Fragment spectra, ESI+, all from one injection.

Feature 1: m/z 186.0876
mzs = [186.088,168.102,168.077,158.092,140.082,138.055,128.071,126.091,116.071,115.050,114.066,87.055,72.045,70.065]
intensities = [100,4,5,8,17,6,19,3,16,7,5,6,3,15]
Ion formula probably C7H12N3O3+. RT 0.3 min.
Structure candidates for C7H11N3O3 [M+H]+, most likely first: N=C(N)C(=O)N1CCCC1C(=O)O (in silico), p=0.11 | something else, p=0.89
Annotated peaks: m/z 186.088 precursor | m/z 168.077 C7H10N3O2+ loss of H2O | m/z 158.092 C6H12N3O2+ loss of CO | m/z 140.082 C6H10N3O+ loss of CH2O2 | m/z 128.071 C6H10NO2+ loss of CH2N2O | m/z 116.071 C5H10NO2+ loss of C2H2N2O | m/z 115.050 C4H7N2O2+ loss of C3H5NO | m/z 114.066 C4H8N3O+ loss of C3H4O2 | m/z 87.055 C3H7N2O+ loss of C4H5NO2 | m/z 72.045 C3H6NO+ loss of C4H6N2O2 | m/z 70.065 C4H8N+ loss of C3H4N2O3

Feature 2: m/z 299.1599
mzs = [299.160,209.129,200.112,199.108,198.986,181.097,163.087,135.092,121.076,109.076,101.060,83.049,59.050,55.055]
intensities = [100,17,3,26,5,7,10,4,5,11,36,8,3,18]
Ion formula probably C14H23N2O5+. This ion alone may not settle the call. RT 0.3 min.
Annotated peaks: m/z 299.160 precursor | m/z 209.129 C11H17N2O2+ loss of C3H6O3 | m/z 199.108 C9H15N2O3+ loss of C5H8O2 | m/z 181.097 C9H13N2O2+ loss of C5H10O3 | m/z 163.087 C9H11N2O+ loss of C5H12O4 | m/z 135.092 C8H11N2+ loss of C6H12O5 | m/z 121.076 C7H9N2+ loss of C7H14O5 | m/z 109.076 C6H9N2+ loss of C8H14O5 | m/z 101.060 C5H9O2+ loss of C9H14N2O3 | m/z 83.049 C5H7O+ | m/z 59.050 C3H7O+ | m/z 55.055 C4H7+

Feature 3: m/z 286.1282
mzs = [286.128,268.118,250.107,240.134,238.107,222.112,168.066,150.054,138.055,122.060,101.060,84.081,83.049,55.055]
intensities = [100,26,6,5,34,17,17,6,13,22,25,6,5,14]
Formula C13H19NO6 ([M+H]+), rings plus double bonds: 5. No structure assigned. RT 0.3 min.
Annotated peaks: m/z 286.128 precursor | m/z 268.118 C13H18NO5+ loss of H2O | m/z 250.107 C13H16NO4+ loss of 2 H2O | m/z 238.107 C12H16NO4+ loss of CH4O2 | m/z 222.112 C12H16NO3+ loss of CH2O2 + H2O | m/z 168.066 C8H10NO3+ loss of C5H10O3 | m/z 150.054 C8H8NO2+ loss of C5H12O4 | m/z 138.055 C7H8NO2+ loss of C6H12O4 | m/z 122.060 C7H8NO+ loss of C6H12O5 | m/z 101.060 C5H9O2+ loss of C8H11NO4 | m/z 84.081 C5H10N+ | m/z 83.049 C5H7O+ | m/z 55.055 C4H7+

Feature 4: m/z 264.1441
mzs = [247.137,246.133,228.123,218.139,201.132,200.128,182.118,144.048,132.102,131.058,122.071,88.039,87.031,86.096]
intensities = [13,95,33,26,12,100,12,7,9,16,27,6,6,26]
C11H22NO6+; most likely C11H21NO6 as [M+H]+. No structure assigned. Likely class: Carboxylic acids and derivatives. RT 0.4 min.
Structure candidates for C11H21NO6 [M+H]+, most likely first: CC(C)CC(NCC(=O)C(O)C(O)CO)C(=O)O, p=0.19 | CC(C)CC(NCC1(O)OCC(O)C1O)C(=O)O (in silico), p=0.06 | something else, p=0.75
Annotated peaks: m/z 246.133 C11H20NO5+ loss of H2O | m/z 228.123 C11H18NO4+ loss of 2 H2O | m/z 218.139 C10H20NO4+ loss of CH2O2 | m/z 200.128 C10H18NO3+ loss of CH2O2 + H2O | m/z 182.118 C10H16NO2+ loss of CH6O4 | m/z 132.102 C6H14NO2+ loss of C5H8O4 | m/z 88.039 C3H6NO2+ loss of C8H16O4 | m/z 86.096 C5H12N+ loss of C6H10O6

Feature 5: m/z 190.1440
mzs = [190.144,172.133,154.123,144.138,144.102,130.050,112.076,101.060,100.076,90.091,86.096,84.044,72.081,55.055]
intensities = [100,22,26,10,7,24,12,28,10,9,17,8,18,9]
C9H20NO3+; most likely C9H19NO3 as [M+H]+. No structure assigned. RT 0.4 min.
Structure candidates for C9H19NO3 [M+H]+, most likely first: CC(O)C(C)NCCCCC(=O)O (in silico), p=0.08 | 5-(4-hydroxybutylamino)pentanoic acid, O=C(O)CCCCNCCCCO, p=0.07 | something else, p=0.85
Annotated peaks: m/z 190.144 precursor | m/z 172.133 C9H18NO2+ loss of H2O | m/z 154.123 C9H16NO+ loss of 2 H2O | m/z 144.138 C8H18NO+ loss of CH2O2 | m/z 144.102 C7H14NO2+ loss of C2H6O | m/z 112.076 C6H10NO+ loss of C3H10O2 | m/z 101.060 C5H9O2+ loss of C4H11NO | m/z 100.076 C5H10NO+ loss of C4H10O2 | m/z 90.091 C4H12NO+ loss of C5H8O2 | m/z 86.096 C5H12N+ loss of C4H8O3 | m/z 84.044 C4H6NO+ loss of C5H14O2 | m/z 72.081 C4H10N+ loss of C5H10O3 | m/z 55.055 C4H7+ loss of C5H13NO3

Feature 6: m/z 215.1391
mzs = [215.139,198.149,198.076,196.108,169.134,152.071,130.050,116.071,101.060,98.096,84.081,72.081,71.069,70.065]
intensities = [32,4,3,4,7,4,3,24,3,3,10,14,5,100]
The ion is C10H19N2O3+. Likely class: Carboxylic acids and derivatives. RT 0.4 min.
Annotated peaks: m/z 215.139 precursor | m/z 169.134 C9H17N2O+ loss of CH2O2 | m/z 152.071 C8H10NO2+ loss of C2H9NO | m/z 116.071 C5H10NO2+ loss of C5H9NO | m/z 84.081 C5H10N+ loss of C5H9NO3 | m/z 72.081 C4H10N+ loss of C6H9NO3 | m/z 70.065 C4H8N+ loss of C6H11NO3

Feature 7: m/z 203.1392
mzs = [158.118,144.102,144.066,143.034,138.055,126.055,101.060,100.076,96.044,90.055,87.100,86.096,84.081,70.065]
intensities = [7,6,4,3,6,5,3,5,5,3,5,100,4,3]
C9H19N2O3+; most likely C9H18N2O3 as [M+H]+. No structure assigned. Likely class: Carboxylic acids and derivatives. RT 0.4 min.
Structure candidates for C9H18N2O3 [M+H]+, most likely first: Leu-ala, CC(C)CC(N)C(=O)NC(C)C(=O)O, p=0.21 | H-ile-ala-oh, CCC(C)C(N)C(=O)NC(C)C(=O)O, p=0.06 | something else, p=0.73
Annotated peaks: m/z 158.118 C8H16NO2+ loss of CH3NO | m/z 144.102 C7H14NO2+ loss of C2H5NO | m/z 144.066 C6H10NO3+ loss of C3H9N | m/z 126.055 C6H8NO2+ loss of C3H11NO | m/z 100.076 C5H10NO+ loss of C4H9NO2 | m/z 96.044 C5H6NO+ loss of C4H13NO2 | m/z 86.096 C5H12N+ loss of C4H7NO3 | m/z 84.081 C5H10N+ loss of C4H9NO3

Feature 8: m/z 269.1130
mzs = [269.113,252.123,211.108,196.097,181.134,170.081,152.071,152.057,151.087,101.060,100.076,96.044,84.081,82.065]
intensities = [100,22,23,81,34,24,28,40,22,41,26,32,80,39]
C12H17N2O5+; most likely C12H16N2O5 as [M+H]+. No structure assigned. RT 0.4 min.
Annotated peaks: m/z 269.113 precursor | m/z 211.108 C10H15N2O3+ loss of C2H2O2 | m/z 196.097 C10H14NO3+ loss of C2H3NO2 | m/z 181.134 C10H17N2O+ loss of C2O4 | m/z 170.081 C8H12NO3+ loss of C4H5NO2 | m/z 152.071 C8H10NO2+ loss of C4H7NO3 | m/z 151.087 C8H11N2O+ loss of C4H6O4 | m/z 101.060 C5H9O2+ loss of C7H8N2O3 | m/z 100.076 C5H10NO+ loss of C7H7NO4 | m/z 96.044 C5H6NO+ loss of C7H11NO4 | m/z 84.081 C5H10N+ loss of C7H7NO5 | m/z 82.065 C5H8N+ loss of C7H9NO5

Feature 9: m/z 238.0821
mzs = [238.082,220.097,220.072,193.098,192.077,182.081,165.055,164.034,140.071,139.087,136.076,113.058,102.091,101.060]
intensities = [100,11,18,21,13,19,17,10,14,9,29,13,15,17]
The ion is C10H12N3O4+. RT 0.4 min.
Annotated peaks: m/z 238.082 precursor | m/z 220.072 C10H10N3O3+ loss of H2O | m/z 192.077 C9H10N3O2+ loss of CH2O2 | m/z 182.081 C9H12NO3+ loss of CN2O | m/z 165.055 C9H9O3+ loss of CH3N3O | m/z 164.034 C8H6NO3+ loss of C2H6N2O | m/z 140.071 C7H10NO2+ loss of C3H2N2O2 | m/z 139.087 C7H11N2O+ loss of C3HNO3 | m/z 136.076 C8H10NO+ loss of C2H2N2O3 | m/z 101.060 C5H9O2+ loss of C5H3N3O2

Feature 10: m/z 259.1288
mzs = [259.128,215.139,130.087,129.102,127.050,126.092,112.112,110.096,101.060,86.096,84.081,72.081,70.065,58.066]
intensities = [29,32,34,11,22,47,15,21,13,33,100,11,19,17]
C11H19N2O5+; most likely C11H18N2O5 as [M+H]+. No structure assigned. Likely class: Carboxylic acids and derivatives. RT 0.4 min.
Annotated peaks: m/z 259.128 precursor | m/z 215.139 C10H19N2O3+ loss of CO2 | m/z 130.087 C6H12NO2+ loss of C5H7NO3 | m/z 129.102 C6H13N2O+ loss of C5H6O4 | m/z 127.050 C5H7N2O2+ loss of C6H12O3 | m/z 126.092 C7H12NO+ loss of C4H7NO4 | m/z 112.112 C7H14N+ loss of C4H5NO5 | m/z 110.096 C7H12N+ loss of C4H7NO5 | m/z 101.060 C5H9O2+ loss of C6H10N2O3 | m/z 86.096 C5H12N+ loss of C6H7NO5 | m/z 84.081 C5H10N+ loss of C6H9NO5 | m/z 72.081 C4H10N+ loss of C7H9NO5 | m/z 70.065 C4H8N+ loss of C7H11NO5 | m/z 58.066 C3H8N+

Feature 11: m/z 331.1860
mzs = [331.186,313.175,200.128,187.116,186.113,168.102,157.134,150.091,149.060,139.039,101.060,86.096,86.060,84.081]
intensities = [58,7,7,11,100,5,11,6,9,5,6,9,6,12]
C15H27N2O6+; most likely C15H26N2O6 as [M+H]+. No structure assigned. Likely class: Carboxylic acids and derivatives. RT 0.5 min.
Annotated peaks: m/z 331.186 precursor | m/z 313.175 C15H25N2O5+ loss of H2O | m/z 200.128 C10H18NO3+ loss of C5H9NO3 | m/z 186.113 C9H16NO3+ loss of C6H11NO3 | m/z 168.102 C9H14NO2+ loss of C6H13NO4 | m/z 157.134 C8H17N2O+ loss of C7H10O5 | m/z 150.091 C9H12NO+ loss of C6H15NO5 | m/z 149.060 C9H9O2+ loss of C6H18N2O4 | m/z 139.039 C7H7O3+ loss of C8H20N2O3 | m/z 101.060 C5H9O2+ | m/z 86.096 C5H12N+ | m/z 86.060 C4H8NO+ | m/z 84.081 C5H10N+

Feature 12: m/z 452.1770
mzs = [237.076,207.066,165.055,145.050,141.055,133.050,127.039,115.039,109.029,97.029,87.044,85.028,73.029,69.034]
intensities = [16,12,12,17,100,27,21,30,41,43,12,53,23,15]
The ion is C18H30NO12+. Likely class: Organooxygen compounds. RT 0.5 min.
Annotated peaks: m/z 237.076 C12H13O5+ | m/z 207.066 C11H11O4+ | m/z 165.055 C9H9O3+ | m/z 145.050 C6H9O4+ | m/z 141.055 C7H9O3+ | m/z 133.050 C5H9O4+ | m/z 127.039 C6H7O3+ | m/z 115.039 C5H7O3+ | m/z 109.029 C6H5O2+ | m/z 97.029 C5H5O2+ | m/z 87.044 C4H7O2+ | m/z 85.028 C4H5O2+ | m/z 73.029 C3H5O2+ | m/z 69.034 C4H5O+

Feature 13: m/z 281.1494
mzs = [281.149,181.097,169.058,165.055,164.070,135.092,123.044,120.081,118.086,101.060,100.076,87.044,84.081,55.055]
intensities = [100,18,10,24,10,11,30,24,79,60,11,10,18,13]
C14H21N2O4+; most likely C14H20N2O4 as [M+H]+. No structure assigned. RT 0.5 min.
Structure candidates for C14H20N2O4 [M+H]+, most likely first: 2-(5-aminopentanoylamino)-3-(4-hydroxyphenyl)propanoic acid, NCCCCC(=O)NC(Cc1ccc(O)cc1)C(=O)O, p=0.15 | something else, p=0.85
Annotated peaks: m/z 281.149 precursor | m/z 181.097 C9H13N2O2+ loss of C5H8O2 | m/z 165.055 C9H9O3+ loss of C5H12N2O | m/z 164.070 C9H10NO2+ loss of C5H11NO2 | m/z 135.092 C8H11N2+ loss of C6H10O4 | m/z 123.044 C7H7O2+ loss of C7H14N2O2 | m/z 120.081 C8H10N+ loss of C6H11NO4 | m/z 118.086 C5H12NO2+ loss of C9H9NO2 | m/z 101.060 C5H9O2+ loss of C9H12N2O2 | m/z 100.076 C5H10NO+ loss of C9H11NO3 | m/z 87.044 C4H7O2+ loss of C10H14N2O2 | m/z 84.081 C5H10N+ loss of C9H11NO4 | m/z 55.055 C4H7+

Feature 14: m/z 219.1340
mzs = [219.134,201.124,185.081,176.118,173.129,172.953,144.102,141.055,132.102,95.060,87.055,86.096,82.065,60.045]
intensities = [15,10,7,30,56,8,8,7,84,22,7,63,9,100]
C9H19N2O4+; most likely C9H18N2O4 as [M+H]+. No structure assigned. Likely class: Carboxylic acids and derivatives. RT 0.6 min.
Structure candidates for C9H18N2O4 [M+H]+, most likely first: Ser-Ile, CCC(C)C(NC(=O)C(N)CO)C(=O)O, p=0.06 | Serylleucine, CC(C)CC(NC(=O)C(N)CO)C(=O)O, p=0.05 | something else, p=0.89
Annotated peaks: m/z 219.134 precursor | m/z 201.124 C9H17N2O3+ loss of H2O | m/z 173.129 C8H17N2O2+ loss of CH2O2 | m/z 144.102 C7H14NO2+ loss of C2H5NO2 | m/z 141.055 C7H9O3+ loss of C2H10N2O | m/z 132.102 C6H14NO2+ loss of C3H5NO2 | m/z 95.060 C5H7N2+ loss of C4H12O4 | m/z 87.055 C3H7N2O+ loss of C6H12O3 | m/z 86.096 C5H12N+ loss of C4H7NO4 | m/z 82.065 C5H8N+ loss of C4H11NO4 | m/z 60.045 C2H6NO+ loss of C7H13NO3

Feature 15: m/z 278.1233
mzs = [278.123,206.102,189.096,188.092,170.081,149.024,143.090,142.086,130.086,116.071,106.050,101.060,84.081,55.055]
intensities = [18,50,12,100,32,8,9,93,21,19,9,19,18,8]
C11H20NO7+; most likely C11H19NO7 as [M+H]+. No structure assigned. Likely class: Carboxylic acids and derivatives. RT 0.6 min.
Annotated peaks: m/z 278.123 precursor | m/z 206.102 C8H16NO5+ loss of C3H4O2 | m/z 188.092 C8H14NO4+ loss of C3H6O3 | m/z 170.081 C8H12NO3+ loss of C3H8O4 | m/z 149.024 C8H5O3+ loss of C3H15NO4 | m/z 142.086 C7H12NO2+ loss of C4H8O5 | m/z 130.086 C6H12NO2+ loss of C5H8O5 | m/z 116.071 C5H10NO2+ loss of C6H10O5 | m/z 106.050 C3H8NO3+ loss of C8H12O4 | m/z 101.060 C5H9O2+ loss of C6H11NO5 | m/z 84.081 C5H10N+ loss of C6H10O7 | m/z 55.055 C4H7+

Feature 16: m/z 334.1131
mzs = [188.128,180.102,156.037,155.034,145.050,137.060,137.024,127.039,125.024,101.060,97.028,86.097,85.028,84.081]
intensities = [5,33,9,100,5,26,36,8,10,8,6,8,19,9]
Ion formula probably C13H20NO9+. RT 0.6 min.
Annotated peaks: m/z 188.128 C9H18NO3+ loss of C4H2O6 | m/z 180.102 C10H14NO2+ loss of C3H6O7 | m/z 155.034 C7H7O4+ loss of C6H13NO5 | m/z 145.050 C6H9O4+ loss of C7H11NO5 | m/z 137.060 C8H9O2+ loss of C5H11NO7 | m/z 137.024 C7H5O3+ loss of C6H15NO6 | m/z 127.039 C6H7O3+ | m/z 125.024 C6H5O3+ | m/z 101.060 C5H9O2+ | m/z 97.028 C5H5O2+ | m/z 85.028 C4H5O2+

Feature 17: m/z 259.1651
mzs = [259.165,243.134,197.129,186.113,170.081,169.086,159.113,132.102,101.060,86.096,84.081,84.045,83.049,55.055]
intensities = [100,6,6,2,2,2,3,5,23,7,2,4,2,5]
The ion is C12H23N2O4+. Likely class: Carboxylic acids and derivatives. RT 0.7 min.
Annotated peaks: m/z 259.165 precursor | m/z 243.134 C11H19N2O4+ loss of CH4 | m/z 197.129 C10H17N2O2+ loss of C2H6O2 | m/z 186.113 C9H16NO3+ loss of C3H7NO | m/z 170.081 C8H12NO3+ loss of C4H11NO | m/z 169.086 C9H13O3+ loss of C3H10N2O | m/z 159.113 C7H15N2O2+ loss of C5H8O2 | m/z 132.102 C6H14NO2+ loss of C6H9NO2 | m/z 101.060 C5H9O2+ loss of C7H14N2O2 | m/z 86.096 C5H12N+ loss of C7H11NO4 | m/z 84.081 C5H10N+ loss of C7H13NO4 | m/z 84.045 C4H6NO+ loss of C8H17NO3 | m/z 83.049 C5H7O+ loss of C7H16N2O3 | m/z 55.055 C4H7+

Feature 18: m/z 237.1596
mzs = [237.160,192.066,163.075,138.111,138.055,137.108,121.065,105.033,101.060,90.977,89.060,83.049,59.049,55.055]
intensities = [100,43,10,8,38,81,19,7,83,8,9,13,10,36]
The ion is C13H21N2O2+. RT 0.8 min.
Annotated peaks: m/z 237.160 precursor | m/z 163.075 C10H11O2+ loss of C3H10N2 | m/z 138.055 C7H8NO2+ loss of C6H13N | m/z 137.108 C8H13N2+ loss of C5H8O2 | m/z 121.065 C8H9O+ loss of C5H12N2O | m/z 105.033 C7H5O+ loss of C6H16N2O | m/z 101.060 C5H9O2+ loss of C8H12N2 | m/z 83.049 C5H7O+ loss of C8H14N2O | m/z 59.049 C3H7O+ loss of C10H14N2O | m/z 55.055 C4H7+ loss of C9H14N2O2

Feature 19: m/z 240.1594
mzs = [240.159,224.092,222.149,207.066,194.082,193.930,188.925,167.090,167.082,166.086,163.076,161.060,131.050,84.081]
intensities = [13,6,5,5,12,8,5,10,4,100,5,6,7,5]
C13H22NO3+; most likely C13H21NO3 as [M+H]+. No structure assigned. RT 0.8 min.
Structure candidates for C13H21NO3 [M+H]+, most likely first: 4-[2-(tert-butylamino)-1-hydroxypropyl]benzene-1,2-diol, CC(NC(C)(C)C)C(O)c1ccc(O)c(O)c1, p=0.23 | Cc1c(C(O)CNC(C)(C)C)ccc(O)c1O, p=0.03 | Salbutamol, CC(C)(C)NCC(O)c1ccc(O)c(CO)c1, p=0.03 | something else, p=0.71
Annotated peaks: m/z 240.159 precursor | m/z 222.149 C13H20NO2+ loss of H2O | m/z 166.086 C9H12NO2+ loss of C4H10O | m/z 163.076 C10H11O2+ loss of C3H11NO | m/z 131.050 C9H7O+ loss of C4H15NO2 | m/z 84.081 C5H10N+ loss of C8H12O3

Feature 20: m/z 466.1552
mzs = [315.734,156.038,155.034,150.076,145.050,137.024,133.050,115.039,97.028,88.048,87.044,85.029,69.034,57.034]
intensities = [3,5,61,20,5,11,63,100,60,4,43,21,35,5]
The ion is C18H28NO13+. RT 1.0 min.
Annotated peaks: m/z 155.034 C7H7O4+ | m/z 150.076 C5H12NO4+ | m/z 145.050 C6H9O4+ | m/z 137.024 C7H5O3+ | m/z 133.050 C5H9O4+ | m/z 115.039 C5H7O3+ | m/z 97.028 C5H5O2+ | m/z 87.044 C4H7O2+ | m/z 85.029 C4H5O2+ | m/z 69.034 C4H5O+ | m/z 57.034 C3H5O+

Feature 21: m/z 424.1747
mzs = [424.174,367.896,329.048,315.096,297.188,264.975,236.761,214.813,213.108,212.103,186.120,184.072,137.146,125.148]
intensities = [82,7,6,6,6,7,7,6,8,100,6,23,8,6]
No confident match or formula. RT 1.0 min.

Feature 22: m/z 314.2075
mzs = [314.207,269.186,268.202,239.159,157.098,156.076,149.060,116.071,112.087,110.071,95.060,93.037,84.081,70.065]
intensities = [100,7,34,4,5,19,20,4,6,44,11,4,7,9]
C15H28N3O4+; most likely C15H27N3O4 as [M+H]+. No structure assigned. Likely class: Carboxylic acids and derivatives. RT 1.1 min.
Annotated peaks: m/z 314.207 precursor | m/z 269.186 C14H25N2O3+ loss of CH3NO | m/z 268.202 C14H26N3O2+ loss of CH2O2 | m/z 157.098 C7H13N2O2+ loss of C8H15NO2 | m/z 156.076 C6H10N3O2+ loss of C9H18O2 | m/z 149.060 C9H9O2+ loss of C6H19N3O2 | m/z 116.071 C5H10NO2+ loss of C10H18N2O2 | m/z 112.087 C5H10N3+ | m/z 110.071 C5H8N3+ | m/z 95.060 C5H7N2+ | m/z 84.081 C5H10N+ | m/z 70.065 C4H8N+

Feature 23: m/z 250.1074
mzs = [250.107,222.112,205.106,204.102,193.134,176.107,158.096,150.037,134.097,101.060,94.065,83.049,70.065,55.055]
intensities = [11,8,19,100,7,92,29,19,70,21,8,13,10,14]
The ion is C13H16NO4+. RT 1.2 min.
Annotated peaks: m/z 250.107 precursor | m/z 222.112 C12H16NO3+ loss of CO | m/z 204.102 C12H14NO2+ loss of CH2O2 | m/z 176.107 C11H14NO+ loss of C2H2O3 | m/z 158.096 C11H12N+ loss of C2H4O4 | m/z 134.097 C9H12N+ loss of C4H4O4 | m/z 101.060 C5H9O2+ loss of C8H7NO2 | m/z 94.065 C6H8N+ loss of C7H8O4 | m/z 83.049 C5H7O+ loss of C8H9NO3 | m/z 70.065 C4H8N+ loss of C9H8O4 | m/z 55.055 C4H7+ loss of C9H9NO4

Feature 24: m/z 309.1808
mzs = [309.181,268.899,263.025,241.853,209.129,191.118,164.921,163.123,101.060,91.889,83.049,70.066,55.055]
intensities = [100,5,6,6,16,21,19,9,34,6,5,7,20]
The ion is C16H25N2O4+. RT 1.6 min.
Annotated peaks: m/z 309.181 precursor | m/z 209.129 C11H17N2O2+ loss of C5H8O2 | m/z 191.118 C11H15N2O+ loss of C5H10O3 | m/z 163.123 C10H15N2+ loss of C6H10O4 | m/z 101.060 C5H9O2+ | m/z 83.049 C5H7O+ | m/z 70.066 C4H8N+ | m/z 55.055 C4H7+

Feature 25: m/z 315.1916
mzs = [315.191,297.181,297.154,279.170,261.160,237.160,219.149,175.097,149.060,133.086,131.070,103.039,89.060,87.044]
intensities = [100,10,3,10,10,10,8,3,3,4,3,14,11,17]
C15H27N2O5+; most likely C15H26N2O5 as [M+H]+. No structure assigned. RT 2.0 min.
Annotated peaks: m/z 315.191 precursor | m/z 297.181 C15H25N2O4+ loss of H2O | m/z 279.170 C15H23N2O3+ loss of 2 H2O | m/z 261.160 C15H21N2O2+ loss of 3 H2O | m/z 237.160 C13H21N2O2+ loss of C2H6O3 | m/z 219.149 C13H19N2O+ loss of C2H8O4 | m/z 175.097 C8H15O4+ loss of C7H12N2O | m/z 149.060 C9H9O2+ loss of C6H18N2O3 | m/z 133.086 C6H13O3+ loss of C9H14N2O2 | m/z 131.070 C6H11O3+ loss of C9H16N2O2 | m/z 103.039 C4H7O3+ | m/z 89.060 C4H9O2+ | m/z 87.044 C4H7O2+

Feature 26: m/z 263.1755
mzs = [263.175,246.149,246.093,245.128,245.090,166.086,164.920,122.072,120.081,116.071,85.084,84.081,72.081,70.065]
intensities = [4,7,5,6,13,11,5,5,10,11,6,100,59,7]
The ion is C15H23N2O2+. RT 2.0 min.
Annotated peaks: m/z 263.175 precursor | m/z 246.149 C15H20NO2+ loss of NH3 | m/z 166.086 C9H12NO2+ loss of C6H11N | m/z 120.081 C8H10N+ loss of C7H13NO2 | m/z 116.071 C5H10NO2+ loss of C10H13N | m/z 84.081 C5H10N+ loss of C10H13NO2 | m/z 72.081 C4H10N+ loss of C11H13NO2 | m/z 70.065 C4H8N+ loss of C11H15NO2

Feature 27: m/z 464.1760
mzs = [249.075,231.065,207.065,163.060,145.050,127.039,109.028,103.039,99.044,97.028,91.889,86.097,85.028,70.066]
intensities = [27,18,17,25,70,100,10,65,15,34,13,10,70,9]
The ion is C19H30NO12+. RT 2.2 min.
Annotated peaks: m/z 249.075 C13H13O5+ | m/z 231.065 C13H11O4+ | m/z 207.065 C11H11O4+ | m/z 163.060 C6H11O5+ | m/z 145.050 C6H9O4+ | m/z 127.039 C6H7O3+ | m/z 109.028 C6H5O2+ | m/z 103.039 C4H7O3+ | m/z 99.044 C5H7O2+ | m/z 97.028 C5H5O2+ | m/z 85.028 C4H5O2+

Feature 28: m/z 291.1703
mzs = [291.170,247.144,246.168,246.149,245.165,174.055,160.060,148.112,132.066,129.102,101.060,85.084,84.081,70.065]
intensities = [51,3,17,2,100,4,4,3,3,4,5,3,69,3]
C16H23N2O3+; most likely C16H22N2O3 as [M+H]+. No structure assigned. Likely class: Carboxylic acids and derivatives. RT 2.2 min.
Structure candidates for C16H22N2O3 [M+H]+, most likely first: O=C(O)C(CCc1ccccc1)NC1CCCCNC1=O (in silico), p=0.15 | something else, p=0.85
Annotated peaks: m/z 291.170 precursor | m/z 245.165 C15H21N2O+ loss of CH2O2 | m/z 129.102 C6H13N2O+ loss of C10H10O2 | m/z 101.060 C5H9O2+ loss of C11H14N2O | m/z 84.081 C5H10N+

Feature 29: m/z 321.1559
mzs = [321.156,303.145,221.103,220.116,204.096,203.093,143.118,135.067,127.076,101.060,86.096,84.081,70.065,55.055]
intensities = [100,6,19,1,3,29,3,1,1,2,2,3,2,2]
Formula only (level 4): C15H20N4O4, [M+H]+. RT 2.2 min.
Annotated peaks: m/z 321.156 precursor | m/z 303.145 C15H19N4O3+ loss of H2O | m/z 221.103 C10H13N4O2+ loss of C5H8O2 | m/z 203.093 C10H11N4O+ loss of C5H10O3 | m/z 143.118 C7H15N2O+ loss of C8H6N2O3 | m/z 135.067 C6H7N4+ loss of C9H14O4 | m/z 101.060 C5H9O2+ | m/z 86.096 C5H12N+ | m/z 84.081 C5H10N+ | m/z 70.065 C4H8N+ | m/z 55.055 C4H7+

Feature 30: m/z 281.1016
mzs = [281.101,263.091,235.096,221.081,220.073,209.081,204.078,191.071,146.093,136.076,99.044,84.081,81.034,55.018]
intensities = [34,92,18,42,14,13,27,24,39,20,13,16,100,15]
Best formula C14H16O6 as [M+H]+; not identified further. RT 2.2 min.
Annotated peaks: m/z 281.101 precursor | m/z 263.091 C14H15O5+ loss of H2O | m/z 235.096 C13H15O4+ loss of CH2O2 | m/z 221.081 C12H13O4+ loss of C2H4O2 | m/z 220.073 C12H12O4+• | m/z 209.081 C11H13O4+ loss of C3H4O2 | m/z 204.078 C12H12O3+• | m/z 191.071 C11H11O3+ loss of C3H6O3 | m/z 99.044 C5H7O2+ loss of C9H10O4 | m/z 81.034 C5H5O+ | m/z 55.018 C3H3O+

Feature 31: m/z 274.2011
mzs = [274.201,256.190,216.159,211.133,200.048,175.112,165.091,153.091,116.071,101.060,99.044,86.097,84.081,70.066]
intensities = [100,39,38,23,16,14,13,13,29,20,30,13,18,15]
The ion is C14H28NO4+. RT 2.2 min.
Annotated peaks: m/z 274.201 precursor | m/z 256.190 C14H26NO3+ loss of H2O | m/z 216.159 C11H22NO3+ loss of C3H6O | m/z 211.133 C12H19O3+ loss of C2H9NO | m/z 175.112 C12H15O+ loss of C2H13NO3 | m/z 116.071 C5H10NO2+ loss of C9H18O2 | m/z 101.060 C5H9O2+ loss of C9H19NO2 | m/z 99.044 C5H7O2+ loss of C9H21NO2 | m/z 86.097 C5H12N+ loss of C9H16O4 | m/z 84.081 C5H10N+ loss of C9H18O4 | m/z 70.066 C4H8N+

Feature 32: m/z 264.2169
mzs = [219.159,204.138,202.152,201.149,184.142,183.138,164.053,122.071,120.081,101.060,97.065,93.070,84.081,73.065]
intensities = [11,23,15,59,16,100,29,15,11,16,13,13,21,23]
The ion is C13H30NO4+. RT 2.3 min.
Annotated peaks: m/z 219.159 C11H23O4+ loss of C2H7N | m/z 201.149 C11H21O3+ loss of C2H9NO | m/z 183.138 C11H19O2+ loss of C2H11NO2 | m/z 101.060 C5H9O2+ loss of C8H21NO2 | m/z 97.065 C6H9O+ loss of C7H21NO3 | m/z 93.070 C7H9+ loss of C6H21NO4 | m/z 73.065 C4H9O+ loss of C9H21NO3

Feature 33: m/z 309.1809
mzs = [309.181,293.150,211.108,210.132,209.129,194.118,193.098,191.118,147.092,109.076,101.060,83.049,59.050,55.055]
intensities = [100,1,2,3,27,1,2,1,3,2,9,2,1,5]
Ion formula probably C16H25N2O4+. RT 2.3 min.
Annotated peaks: m/z 309.181 precursor | m/z 211.108 C10H15N2O3+ loss of C6H10O | m/z 209.129 C11H17N2O2+ loss of C5H8O2 | m/z 193.098 C10H13N2O2+ loss of C6H12O2 | m/z 191.118 C11H15N2O+ loss of C5H10O3 | m/z 147.092 C9H11N2+ loss of C7H14O4 | m/z 109.076 C6H9N2+ | m/z 101.060 C5H9O2+ | m/z 83.049 C5H7O+ | m/z 55.055 C4H7+

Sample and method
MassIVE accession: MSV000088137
